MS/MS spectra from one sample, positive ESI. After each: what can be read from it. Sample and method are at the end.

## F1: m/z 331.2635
331.2643, 100 "precursor"; 203.1825, 5; 189.1658, 8; 161.1324, 10 "C12H17+ loss of C10H18O2"; 135.1181, 7; 121.1007, 6 "C9H13+"; 119.0859, 11 "C9H11+"; 109.1018, 5 "C8H13+"
95.0858, 5 "C7H11+"; 81.0694, 6 "C6H9+"
Call: C22H35O2+; most likely C22H34O2 as [M+H]+. No structure assigned. RT = 579 s

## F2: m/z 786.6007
786.5988, 29 "precursor"; 784.5875, 15; 783.5755, 1; 186.0799, 1; 185.0792, 6; 184.0735, 100 "C5H15NO4P+"; 125.0004, 5 "C2H6O4P+"
Call: Lipid: PC 36:2 (C44H84NO8P, [M+H]+). Only the total of carbons and double bonds is known. RT = 581 s

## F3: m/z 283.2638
283.2643, 40 "precursor"; 265.2529, 100 "C18H33O+ loss of H2O"; 247.2433, 43; 171.1378, 27 "C10H19O2+ loss of C8H16"; 135.1161, 46 "C10H15+ loss of C8H20O2"; 121.0974, 23; 111.0802, 29 "C7H11O+ loss of C11H24O"; 109.1006, 32 "C8H13+ loss of C10H22O2"
107.0847, 29 "C8H11+ loss of C10H24O2"; 97.1024, 31
Call: Composition C18H35O2+; not identified further. RT = 610 s

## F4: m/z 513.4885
511.2828, 6; 275.2591, 22 "C16H35O3+"; 258.2509, 12; 257.2483, 57 "C16H33O2+"; 240.2411, 13; 239.2372, 100 "C16H31O+"; 221.2297, 5; 123.1158, 4
95.0857, 9 "C7H11+"; 85.1016, 6 "C6H13+"
Call: Composition C32H65O4+; not identified further. Class: Fatty Acyls. RT = 601 s

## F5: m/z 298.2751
276.2620, 8; 275.2597, 41; 258.2518, 18; 257.2482, 100 "C16H33O2+ loss of C2H3N"; 240.2379, 6; 239.2386, 33; 109.1010, 6 "C8H13+ loss of C10H23NO2"; 103.0751, 7 "C5H11O2+ loss of C13H25N"
97.1015, 5 "C7H13+"; 85.1015, 8 "C6H13+"
Call: Composition C18H36NO2+; not identified further. RT = 600 s

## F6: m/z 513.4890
276.2632, 4; 275.2587, 23 "C16H35O3+"; 258.2529, 12; 257.2484, 59 "C16H33O2+"; 240.2403, 13; 239.2377, 100 "C16H31O+"; 109.1016, 8 "C8H13+"; 97.1007, 4 "C7H13+"
95.0851, 9 "C7H11+"; 85.1008, 6 "C6H13+"
Call: Composition C32H65O4+; not identified further. Class: Fatty Acyls. RT = 600 s

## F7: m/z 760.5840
760.5837, 14 "precursor"; 758.5694, 16; 758.4927, 1; 757.5650, 8; 756.5545, 2; 740.9871, 1; 185.0754, 5; 184.0743, 100 "C5H15NO4P+"
125.0005, 5 "C2H6O4P+"; 86.0989, 3
Call: PC 34:1, C42H82NO8P, [M+H]+; phosphatidylcholine by its class-specific fragments. RT = 597 s

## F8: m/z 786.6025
786.6002, 29 "precursor"; 784.5837, 12; 186.0807, 1; 185.0766, 4; 184.0734, 100 "C5H15NO4P+"; 124.9988, 2
Call: [M+H]+ of PC 36:2, C44H84NO8P (rule-based lipid annotation). Sum composition; the individual chains are not resolved. RT = 580 s

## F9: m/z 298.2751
275.2584, 40; 258.2512, 17; 257.2482, 100 "C16H33O2+ loss of C2H3N"; 240.2441, 9; 239.2373, 55 "C16H31O+ loss of C2H5NO"; 109.1012, 7 "C8H13+ loss of C10H23NO2"; 103.0749, 7 "C5H11O2+ loss of C13H25N"; 95.0849, 7 "C7H11+"
89.0594, 12; 85.1004, 9 "C6H13+"
Call: Composition C18H36NO2+; not identified further. RT = 599 s

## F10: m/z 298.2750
276.2599, 7; 275.2577, 21; 258.2566, 16; 257.2469, 100 "C16H33O2+ loss of C2H3N"; 240.2414, 10; 239.2376, 48 "C16H31O+ loss of C2H5NO"; 103.0762, 5 "C5H11O2+ loss of C13H25N"; 97.1016, 8 "C7H13+"
85.0997, 8; 83.0850, 6 "C6H11+"
Call: Composition C18H36NO2+; not identified further. RT = 598 s

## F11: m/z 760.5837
760.5841, 24 "precursor"; 758.5731, 21; 757.5536, 8; 756.5577, 3; 617.5527, 2; 185.0775, 5; 185.0587, 2; 184.0732, 100 "C5H15NO4P+"
124.9999, 4 "C2H6O4P+"; 86.0959, 2
Call: Lipid: PC 34:1 (C42H82NO8P, [M+H]+). Sum composition; the individual chains are not resolved. RT = 608 s

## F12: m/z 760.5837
760.5867, 20 "precursor"; 758.5672, 14; 757.6267, 1; 757.5516, 11; 756.5535, 4; 185.0744, 10; 184.0731, 100 "C5H15NO4P+"; 164.9642, 1
125.0012, 4; 86.0952, 1
Call: phosphatidylcholine; PC 34:1; C42H82NO8P; [M+H]+. Sum composition; the individual chains are not resolved. RT = 606 s

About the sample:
Organism: Mus musculus
MS platform: maXis
This injection: material: small intestine; treatment: poly I:C, no Streptococcus
Data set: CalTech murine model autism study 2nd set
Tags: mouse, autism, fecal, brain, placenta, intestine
